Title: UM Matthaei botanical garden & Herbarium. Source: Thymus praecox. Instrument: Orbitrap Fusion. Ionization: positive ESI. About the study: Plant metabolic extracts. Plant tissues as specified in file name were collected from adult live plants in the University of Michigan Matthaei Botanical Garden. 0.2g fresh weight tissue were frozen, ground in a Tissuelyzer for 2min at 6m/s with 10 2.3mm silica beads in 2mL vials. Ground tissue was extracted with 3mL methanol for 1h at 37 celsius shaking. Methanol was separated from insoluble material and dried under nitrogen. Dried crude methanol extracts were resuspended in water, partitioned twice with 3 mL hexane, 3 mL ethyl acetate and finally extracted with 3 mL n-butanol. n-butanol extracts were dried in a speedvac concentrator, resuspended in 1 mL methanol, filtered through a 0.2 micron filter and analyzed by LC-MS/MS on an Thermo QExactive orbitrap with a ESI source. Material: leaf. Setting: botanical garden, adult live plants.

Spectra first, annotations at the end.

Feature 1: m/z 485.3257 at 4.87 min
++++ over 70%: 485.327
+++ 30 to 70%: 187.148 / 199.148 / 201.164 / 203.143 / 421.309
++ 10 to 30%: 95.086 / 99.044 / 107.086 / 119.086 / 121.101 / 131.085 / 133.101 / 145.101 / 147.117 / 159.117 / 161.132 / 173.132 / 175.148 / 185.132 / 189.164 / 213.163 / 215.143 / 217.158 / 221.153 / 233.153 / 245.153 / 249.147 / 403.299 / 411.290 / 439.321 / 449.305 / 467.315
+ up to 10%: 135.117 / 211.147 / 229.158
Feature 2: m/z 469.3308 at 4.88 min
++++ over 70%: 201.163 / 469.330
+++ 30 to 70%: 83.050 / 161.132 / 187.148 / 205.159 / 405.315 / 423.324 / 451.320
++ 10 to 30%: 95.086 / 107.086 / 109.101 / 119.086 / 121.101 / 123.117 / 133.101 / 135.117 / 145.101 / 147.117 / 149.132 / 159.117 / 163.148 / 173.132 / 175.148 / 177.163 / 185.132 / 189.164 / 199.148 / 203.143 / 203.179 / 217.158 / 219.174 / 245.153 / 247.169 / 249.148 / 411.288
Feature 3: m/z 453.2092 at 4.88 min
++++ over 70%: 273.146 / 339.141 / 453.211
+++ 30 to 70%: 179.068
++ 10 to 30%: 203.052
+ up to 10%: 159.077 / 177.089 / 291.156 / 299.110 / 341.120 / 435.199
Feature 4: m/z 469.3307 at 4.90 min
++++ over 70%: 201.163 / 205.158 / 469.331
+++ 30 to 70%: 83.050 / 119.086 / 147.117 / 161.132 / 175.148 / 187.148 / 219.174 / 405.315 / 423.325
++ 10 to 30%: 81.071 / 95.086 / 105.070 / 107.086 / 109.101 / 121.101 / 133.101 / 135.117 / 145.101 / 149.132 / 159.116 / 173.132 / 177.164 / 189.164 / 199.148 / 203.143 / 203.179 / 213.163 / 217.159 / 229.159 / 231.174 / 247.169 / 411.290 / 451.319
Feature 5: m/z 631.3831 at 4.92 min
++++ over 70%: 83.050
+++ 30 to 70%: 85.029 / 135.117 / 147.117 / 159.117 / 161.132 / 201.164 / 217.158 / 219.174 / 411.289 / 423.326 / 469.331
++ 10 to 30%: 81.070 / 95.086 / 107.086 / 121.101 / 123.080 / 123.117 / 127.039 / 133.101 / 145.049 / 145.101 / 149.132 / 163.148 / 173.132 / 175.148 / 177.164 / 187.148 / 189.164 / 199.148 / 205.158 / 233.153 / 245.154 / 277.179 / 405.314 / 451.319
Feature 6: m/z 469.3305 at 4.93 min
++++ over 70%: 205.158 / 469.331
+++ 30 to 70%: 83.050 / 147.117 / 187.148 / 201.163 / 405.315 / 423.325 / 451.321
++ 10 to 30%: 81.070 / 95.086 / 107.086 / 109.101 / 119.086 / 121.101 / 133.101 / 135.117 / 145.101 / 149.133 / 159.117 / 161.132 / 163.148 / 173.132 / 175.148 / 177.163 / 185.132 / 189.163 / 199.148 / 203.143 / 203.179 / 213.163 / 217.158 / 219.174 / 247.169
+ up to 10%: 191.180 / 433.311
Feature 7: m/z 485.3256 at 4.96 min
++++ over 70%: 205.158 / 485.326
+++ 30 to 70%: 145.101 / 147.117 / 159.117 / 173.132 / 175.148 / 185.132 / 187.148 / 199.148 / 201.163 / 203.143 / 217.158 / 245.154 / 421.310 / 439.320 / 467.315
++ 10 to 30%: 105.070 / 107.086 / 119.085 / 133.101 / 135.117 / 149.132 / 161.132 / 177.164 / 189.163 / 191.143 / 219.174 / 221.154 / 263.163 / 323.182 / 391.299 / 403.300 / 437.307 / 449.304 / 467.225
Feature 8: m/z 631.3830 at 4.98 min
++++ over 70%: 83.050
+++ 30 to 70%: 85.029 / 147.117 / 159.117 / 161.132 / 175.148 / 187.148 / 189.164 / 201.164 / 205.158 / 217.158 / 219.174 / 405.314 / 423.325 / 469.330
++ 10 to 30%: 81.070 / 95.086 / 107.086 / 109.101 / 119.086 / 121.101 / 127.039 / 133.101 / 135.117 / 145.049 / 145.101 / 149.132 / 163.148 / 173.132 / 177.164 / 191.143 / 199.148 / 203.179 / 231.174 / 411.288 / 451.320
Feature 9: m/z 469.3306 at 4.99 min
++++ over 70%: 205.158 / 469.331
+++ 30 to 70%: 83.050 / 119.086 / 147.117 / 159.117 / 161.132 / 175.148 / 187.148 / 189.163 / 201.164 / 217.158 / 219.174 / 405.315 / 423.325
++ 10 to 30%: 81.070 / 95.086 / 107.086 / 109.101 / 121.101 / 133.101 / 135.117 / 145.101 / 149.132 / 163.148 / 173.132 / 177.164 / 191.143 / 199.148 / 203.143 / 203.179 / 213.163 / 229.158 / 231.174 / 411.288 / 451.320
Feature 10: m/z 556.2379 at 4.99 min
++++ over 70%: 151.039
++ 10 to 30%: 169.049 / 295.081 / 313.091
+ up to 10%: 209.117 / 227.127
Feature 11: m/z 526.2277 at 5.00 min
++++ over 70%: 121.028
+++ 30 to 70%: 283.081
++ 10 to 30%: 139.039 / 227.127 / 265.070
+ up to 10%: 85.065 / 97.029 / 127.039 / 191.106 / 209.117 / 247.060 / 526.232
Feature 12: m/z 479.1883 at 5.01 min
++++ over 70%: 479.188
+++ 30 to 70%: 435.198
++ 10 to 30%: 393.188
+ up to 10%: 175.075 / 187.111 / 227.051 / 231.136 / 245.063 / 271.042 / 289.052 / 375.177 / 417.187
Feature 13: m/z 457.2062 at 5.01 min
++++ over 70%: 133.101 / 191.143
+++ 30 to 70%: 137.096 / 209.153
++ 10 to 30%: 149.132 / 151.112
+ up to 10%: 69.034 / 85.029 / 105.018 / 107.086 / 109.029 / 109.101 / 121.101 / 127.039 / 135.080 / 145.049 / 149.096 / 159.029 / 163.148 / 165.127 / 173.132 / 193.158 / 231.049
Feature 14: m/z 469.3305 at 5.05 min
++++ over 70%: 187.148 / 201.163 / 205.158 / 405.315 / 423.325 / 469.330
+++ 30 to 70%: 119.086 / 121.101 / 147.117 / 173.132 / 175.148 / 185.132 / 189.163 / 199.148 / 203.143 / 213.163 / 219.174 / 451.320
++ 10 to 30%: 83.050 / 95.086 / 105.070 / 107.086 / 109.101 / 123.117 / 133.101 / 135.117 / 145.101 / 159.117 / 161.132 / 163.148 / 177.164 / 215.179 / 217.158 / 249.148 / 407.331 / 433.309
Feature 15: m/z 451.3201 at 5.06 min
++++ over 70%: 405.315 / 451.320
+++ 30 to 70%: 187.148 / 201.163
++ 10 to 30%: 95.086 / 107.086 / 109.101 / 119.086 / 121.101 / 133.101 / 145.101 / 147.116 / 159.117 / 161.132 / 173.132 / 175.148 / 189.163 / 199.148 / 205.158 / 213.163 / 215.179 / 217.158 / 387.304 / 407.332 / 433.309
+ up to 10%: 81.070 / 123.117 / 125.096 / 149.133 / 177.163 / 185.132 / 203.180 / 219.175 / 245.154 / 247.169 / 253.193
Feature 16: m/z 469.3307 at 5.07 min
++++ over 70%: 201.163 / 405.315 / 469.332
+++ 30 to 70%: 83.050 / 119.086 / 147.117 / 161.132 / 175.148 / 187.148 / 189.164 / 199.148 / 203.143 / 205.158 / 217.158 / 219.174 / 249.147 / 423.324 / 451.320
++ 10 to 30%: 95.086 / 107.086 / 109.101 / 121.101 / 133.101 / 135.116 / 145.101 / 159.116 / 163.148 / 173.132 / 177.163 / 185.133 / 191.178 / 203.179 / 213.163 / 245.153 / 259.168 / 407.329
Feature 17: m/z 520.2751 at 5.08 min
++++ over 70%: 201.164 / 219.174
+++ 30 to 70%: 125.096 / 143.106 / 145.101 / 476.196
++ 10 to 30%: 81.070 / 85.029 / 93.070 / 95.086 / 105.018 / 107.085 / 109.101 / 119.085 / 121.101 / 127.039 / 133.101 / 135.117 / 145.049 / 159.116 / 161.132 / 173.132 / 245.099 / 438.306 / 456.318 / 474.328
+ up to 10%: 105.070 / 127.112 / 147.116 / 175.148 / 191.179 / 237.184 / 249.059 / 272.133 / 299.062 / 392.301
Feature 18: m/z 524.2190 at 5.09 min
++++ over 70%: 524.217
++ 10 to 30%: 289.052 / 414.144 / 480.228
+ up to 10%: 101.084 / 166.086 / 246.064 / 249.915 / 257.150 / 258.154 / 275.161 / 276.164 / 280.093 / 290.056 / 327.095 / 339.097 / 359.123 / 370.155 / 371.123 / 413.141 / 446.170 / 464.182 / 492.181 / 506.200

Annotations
1 (485.3257): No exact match. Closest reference: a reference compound, C=C(C)C1CCC2(C(=O)O)CCC3(C)C(CCC4C5(C)CCC(=O)C(C)(C)C5C(O)CC43C)C12 ([M+H]+ 471.3469), shifted by +13.9793 (+O -H2). Formula C30H44O5, [M+H]+. Treat the relationship as a lead only.
Annotated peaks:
- 485.327: C30H45O5+ precursor
- 467.315: C30H43O4+ (loss of H2O)
- 449.305: C30H41O3+ (loss of 2 H2O)
- 421.309: C29H41O2+ (loss of CH2O2 + H2O)
- 403.299: C29H39O+ (loss of CH6O4)
- 245.153: C16H21O2+
- 229.158: C16H21O+
- 217.158: C15H21O+
- 215.143: C15H19O+
- 213.163: C16H21+
- 203.143: C14H19O+
- 201.164: C15H21+
- 199.148: C15H19+
- 189.164: C14H21+
- 187.148: C14H19+
- 185.132: C14H17+
- 175.148: C13H19+
- 173.132: C13H17+
- 161.132: C12H17+
- 159.117: C12H15+
- 147.117: C11H15+
- 145.101: C11H13+
- 135.117: C10H15+
- 133.101: C10H13+
- 131.085: C10H11+
- 121.101: C9H13+
- 119.086: C9H11+
- 107.086: C8H11+
- 95.086: C7H11+
2 (469.3308): Composition C30H45O4+; not identified further. Class: Prenol lipids. Estimated probability 1.00.
Annotated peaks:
- 469.330: C30H45O4+ precursor
- 451.320: C30H43O3+ (loss of H2O)
- 405.315: C29H41O+ (loss of CH2O2 + H2O)
- 247.169: C16H23O2+
- 245.153: C16H21O2+
- 219.174: C15H23O+
- 217.158: C15H21O+
- 205.159: C14H21O+
- 203.143: C14H19O+
- 201.163: C15H21+
- 199.148: C15H19+
- 189.164: C14H21+
- 187.148: C14H19+
- 185.132: C14H17+
- 177.163: C13H21+
- 175.148: C13H19+
- 173.132: C13H17+
- 163.148: C12H19+
- 161.132: C12H17+
- 159.117: C12H15+
- 149.132: C11H17+
- 147.117: C11H15+
- 145.101: C11H13+
- 135.117: C10H15+
- 133.101: C10H13+
- 123.117: C9H15+
- 121.101: C9H13+
- 119.086: C9H11+
- 109.101: C8H13+
- 107.086: C8H11+
- 95.086: C7H11+
- 83.050: C5H7O+
3 (453.2092): Likely formula C21H34O9 ([M+Na]+, ion C21H34NaO9+). Estimated probability 0.97.
Annotated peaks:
- 453.211: C21H34NaO9+ precursor
- 435.199: C21H32NaO8+ (loss of H2O)
- 341.120: C14H22NaO8+ (loss of C7H12O)
- 339.141: C15H24NaO7+ (loss of C6H10O2)
- 299.110: C12H20NaO7+ (loss of C9H14O2)
- 203.052: C6H12NaO6+
- 179.068: C8H12NaO3+
4 (469.3307): Composition C30H45O4+; not identified further.
Annotated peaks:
- 469.331: C30H45O4+ precursor
- 423.325: C29H43O2+ (loss of CH2O2)
- 411.290: C27H39O3+ (loss of C3H6O)
- 405.315: C29H41O+ (loss of CH2O2 + H2O)
- 247.169: C16H23O2+
- 231.174: C16H23O+
- 229.159: C16H21O+
- 219.174: C15H23O+
- 217.159: C15H21O+
- 205.158: C14H21O+
- 203.179: C15H23+
- 203.143: C14H19O+
- 201.163: C15H21+
- 199.148: C15H19+
- 189.164: C14H21+
- 187.148: C14H19+
- 177.164: C13H21+
- 175.148: C13H19+
- 173.132: C13H17+
- 161.132: C12H17+
- 159.116: C12H15+
- 149.132: C11H17+
- 147.117: C11H15+
- 145.101: C11H13+
- 135.117: C10H15+
- 133.101: C10H13+
- 121.101: C9H13+
- 119.086: C9H11+
- 109.101: C8H13+
- 107.086: C8H11+
- 105.070: C8H9+
- 95.086: C7H11+
- 83.050: C5H7O+
- 81.071: C6H9+
5 (631.3831): Composition C36H55O9+; not identified further. Estimated probability 0.97.
Annotated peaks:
- 469.331: C30H45O4+ (loss of C6H10O5)
- 423.326: C29H43O2+
- 411.289: C27H39O3+
- 245.154: C16H21O2+
- 205.158: C14H21O+
- 201.164: C15H21+
- 199.148: C15H19+
- 189.164: C14H21+
- 187.148: C14H19+
- 177.164: C13H21+
- 175.148: C13H19+
- 173.132: C13H17+
- 163.148: C12H19+
- 161.132: C12H17+
- 159.117: C12H15+
- 149.132: C11H17+
- 147.117: C11H15+
- 145.101: C11H13+
- 135.117: C10H15+
- 133.101: C10H13+
- 127.039: C6H7O3+
- 123.117: C9H15+
- 123.080: C8H11O+
- 121.101: C9H13+
- 107.086: C8H11+
- 95.086: C7H11+
- 85.029: C4H5O2+
- 83.050: C5H7O+
- 81.070: C6H9+
6 (469.3305): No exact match. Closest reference: Asiatic Acid, CC1CCC2(C(=O)O)CCC3(C)C(=CCC4C5(C)CC(O)C(O)C(C)(CO)C5CCC43C)C2C1C ([M+H-H2O]+ 471.3469), shifted by -2.0157 (-H2). That gives C30H45O4+. The formula is firmer than the structure. Co-elutes with 5, which gives this ion as a fragment: possibly formed in the source.
Annotated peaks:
- 469.331: C30H45O4+ precursor
- 451.321: C30H43O3+ (loss of H2O)
- 433.311: C30H41O2+ (loss of 2 H2O)
- 423.325: C29H43O2+ (loss of CH2O2)
- 405.315: C29H41O+ (loss of CH2O2 + H2O)
- 219.174: C15H23O+
- 205.158: C14H21O+
- 203.143: C14H19O+
- 201.163: C15H21+
- 199.148: C15H19+
- 191.180: C14H23+
- 185.132: C14H17+
- 177.163: C13H21+
- 175.148: C13H19+
- 173.132: C13H17+
- 163.148: C12H19+
- 161.132: C12H17+
- 159.117: C12H15+
- 149.133: C11H17+
- 147.117: C11H15+
- 145.101: C11H13+
- 135.117: C10H15+
- 133.101: C10H13+
- 121.101: C9H13+
- 119.086: C9H11+
- 109.101: C8H13+
- 107.086: C8H11+
- 95.086: C7H11+
- 81.070: C6H9+
7 (485.3256): Composition C30H45O5+; not identified further. Estimated probability 1.00.
Annotated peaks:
- 485.326: C30H45O5+ precursor
- 467.315: C30H43O4+ (loss of H2O)
- 439.320: C29H43O3+ (loss of CH2O2)
- 437.307: C29H41O3+ (loss of CH4O2)
- 421.310: C29H41O2+ (loss of CH2O2 + H2O)
- 403.300: C29H39O+ (loss of CH6O4)
- 391.299: C28H39O+ (loss of C2H6O4)
- 245.154: C16H21O2+
- 221.154: C14H21O2+
- 219.174: C15H23O+
- 217.158: C15H21O+
- 205.158: C14H21O+
- 203.143: C14H19O+
- 201.163: C15H21+
- 199.148: C15H19+
- 191.143: C13H19O+
- 187.148: C14H19+
- 185.132: C14H17+
- 177.164: C13H21+
- 175.148: C13H19+
- 173.132: C13H17+
- 161.132: C12H17+
- 159.117: C12H15+
- 149.132: C11H17+
- 147.117: C11H15+
- 145.101: C11H13+
- 135.117: C10H15+
- 133.101: C10H13+
- 119.085: C9H11+
- 107.086: C8H11+
- 105.070: C8H9+
8 (631.3830): Composition C36H55O9+; not identified further. Estimated probability 0.97.
Annotated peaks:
- 451.320: C30H43O3+ (loss of C6H12O6)
- 423.325: C29H43O2+
- 231.174: C16H23O+
- 219.174: C15H23O+
- 217.158: C15H21O+
- 205.158: C14H21O+
- 203.179: C15H23+
- 201.164: C15H21+
- 199.148: C15H19+
- 191.143: C13H19O+
- 189.164: C14H21+
- 187.148: C14H19+
- 177.164: C13H21+
- 175.148: C13H19+
- 173.132: C13H17+
- 163.148: C12H19+
- 161.132: C12H17+
- 159.117: C12H15+
- 149.132: C11H17+
- 147.117: C11H15+
- 145.101: C11H13+
- 145.049: C6H9O4+
- 135.117: C10H15+
- 133.101: C10H13+
- 127.039: C6H7O3+
- 121.101: C9H13+
- 119.086: C9H11+
- 109.101: C8H13+
- 107.086: C8H11+
- 95.086: C7H11+
- 85.029: C4H5O2+
- 83.050: C5H7O+
- 81.070: C6H9+
9 (469.3306): Composition C30H45O4+; not identified further. Class: Prenol lipids. Estimated probability 1.00.
Annotated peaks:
- 469.331: C30H45O4+ precursor
- 451.320: C30H43O3+ (loss of H2O)
- 405.315: C29H41O+ (loss of CH2O2 + H2O)
- 231.174: C16H23O+
- 229.158: C16H21O+
- 219.174: C15H23O+
- 217.158: C15H21O+
- 213.163: C16H21+
- 205.158: C14H21O+
- 203.179: C15H23+
- 203.143: C14H19O+
- 201.164: C15H21+
- 199.148: C15H19+
- 191.143: C13H19O+
- 189.163: C14H21+
- 187.148: C14H19+
- 177.164: C13H21+
- 175.148: C13H19+
- 173.132: C13H17+
- 163.148: C12H19+
- 161.132: C12H17+
- 159.117: C12H15+
- 149.132: C11H17+
- 147.117: C11H15+
- 145.101: C11H13+
- 135.117: C10H15+
- 133.101: C10H13+
- 121.101: C9H13+
- 119.086: C9H11+
- 109.101: C8H13+
- 107.086: C8H11+
- 95.086: C7H11+
- 83.050: C5H7O+
- 81.070: C6H9+
10 (556.2379): Likely formula C26H34O12 ([M+NH4]+, ion C26H38NO12+). Estimated probability 0.98.
Annotated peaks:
- 295.081: C14H15O7+
- 169.049: C8H9O4+
- 151.039: C8H7O3+
11 (526.2277): Likely formula C25H32O11 ([M+NH4]+, ion C25H36NO11+). Estimated probability 0.99.
Ranked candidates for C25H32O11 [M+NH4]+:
- 0.19 O=C(O)CC1CCC(=O)C1CC=CCCOC1OC(COC(=O)c2ccc(O)cc2)C(O)C(O)C1O (in silico)
- 0.81 something else
Annotated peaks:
- 526.232: C25H36NO11+ precursor
- 265.070: C13H13O6+
- 209.117: C12H17O3+
- 139.039: C7H7O3+
- 121.028: C7H5O2+
12 (479.1883): Likely formula C22H32O10 ([M+Na]+, ion C22H32NaO10+).
Ranked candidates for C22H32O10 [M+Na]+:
- 0.16 CC1=CC(=O)CC(C)(C)C1C=CC(C)OC1OC(COC(=O)CC(=O)O)C(O)C(O)C1O (in silico)
- 0.84 something else
Annotated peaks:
- 479.188: C22H32NaO10+ precursor
- 435.198: C21H32NaO8+ (loss of CO2)
- 231.136: C13H20NaO2+
13 (457.2062): Composition C22H33O10+; not identified further.
Annotated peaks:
- 209.153: C13H21O2+
- 191.143: C13H19O+
- 173.132: C13H17+
- 165.127: C11H17O+
- 151.112: C10H15O+
- 149.132: C11H17+
- 137.096: C9H13O+
- 135.080: C9H11O+
- 133.101: C10H13+
- 127.039: C6H7O3+
- 121.101: C9H13+
- 107.086: C8H11+
- 85.029: C4H5O2+
14 (469.3305): Composition C30H45O4+; not identified further. Class: Prenol lipids.
Annotated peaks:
- 469.330: C30H45O4+ precursor
- 451.320: C30H43O3+ (loss of H2O)
- 407.331: C29H43O+ (loss of CH2O3)
- 405.315: C29H41O+ (loss of CH2O2 + H2O)
- 219.174: C15H23O+
- 217.158: C15H21O+
- 213.163: C16H21+
- 205.158: C14H21O+
- 203.143: C14H19O+
- 201.163: C15H21+
- 199.148: C15H19+
- 189.163: C14H21+
- 187.148: C14H19+
- 185.132: C14H17+
- 177.164: C13H21+
- 175.148: C13H19+
- 173.132: C13H17+
- 163.148: C12H19+
- 161.132: C12H17+
- 159.117: C12H15+
- 147.117: C11H15+
- 145.101: C11H13+
- 135.117: C10H15+
- 133.101: C10H13+
- 123.117: C9H15+
- 121.101: C9H13+
- 119.086: C9H11+
- 109.101: C8H13+
- 107.086: C8H11+
- 105.070: C8H9+
- 95.086: C7H11+
- 83.050: C5H7O+
15 (451.3201): Composition C30H43O3+; not identified further. Estimated probability 1.00.
Annotated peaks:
- 451.320: C30H43O3+ precursor
- 407.332: C29H43O+ (loss of CO2)
- 405.315: C29H41O+ (loss of CH2O2)
- 387.304: C29H39+ (loss of CH2O2 + H2O)
- 247.169: C16H23O2+
- 245.154: C16H21O2+
- 219.175: C15H23O+
- 215.179: C16H23+
- 213.163: C16H21+
- 203.180: C15H23+
- 201.163: C15H21+
- 199.148: C15H19+
- 189.163: C14H21+
- 187.148: C14H19+
- 185.132: C14H17+
- 175.148: C13H19+
- 173.132: C13H17+
- 161.132: C12H17+
- 159.117: C12H15+
- 149.133: C11H17+
- 147.116: C11H15+
- 145.101: C11H13+
- 133.101: C10H13+
- 125.096: C8H13O+
- 123.117: C9H15+
- 121.101: C9H13+
- 119.086: C9H11+
- 109.101: C8H13+
- 107.086: C8H11+
- 95.086: C7H11+
- 81.070: C6H9+
16 (469.3307): Composition C30H45O4+; not identified further.
Annotated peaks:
- 469.332: C30H45O4+ precursor
- 451.320: C30H43O3+ (loss of H2O)
- 405.315: C29H41O+ (loss of CH2O2 + H2O)
- 217.158: C15H21O+
- 213.163: C16H21+
- 205.158: C14H21O+
- 203.143: C14H19O+
- 189.164: C14H21+
- 187.148: C14H19+
- 185.133: C14H17+
- 175.148: C13H19+
- 173.132: C13H17+
- 163.148: C12H19+
- 161.132: C12H17+
- 147.117: C11H15+
- 145.101: C11H13+
- 135.116: C10H15+
- 121.101: C9H13+
- 119.086: C9H11+
- 109.101: C8H13+
- 107.086: C8H11+
- 95.086: C7H11+
- 83.050: C5H7O+
17 (520.2751): Likely formula C24H38O11 ([M+NH4]+, ion C24H42NO11+).
Annotated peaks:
- 299.062: C9H15O11+
- 219.174: C15H23O+
- 201.164: C15H21+
- 191.179: C14H23+
- 175.148: C13H19+
- 161.132: C12H17+
- 159.116: C12H15+
- 147.116: C11H15+
- 145.101: C11H13+
- 145.049: C6H9O4+
- 143.106: C8H15O2+
- 135.117: C10H15+
- 133.101: C10H13+
- 127.112: C8H15O+
- 127.039: C6H7O3+
- 125.096: C8H13O+
- 121.101: C9H13+
- 119.085: C9H11+
- 109.101: C8H13+
- 107.085: C8H11+
- 105.070: C8H9+
- 105.018: C3H5O4+
- 95.086: C7H11+
- 93.070: C7H9+
- 85.029: C4H5O2+
- 81.070: C6H9+
18 (524.2190): Not annotated.
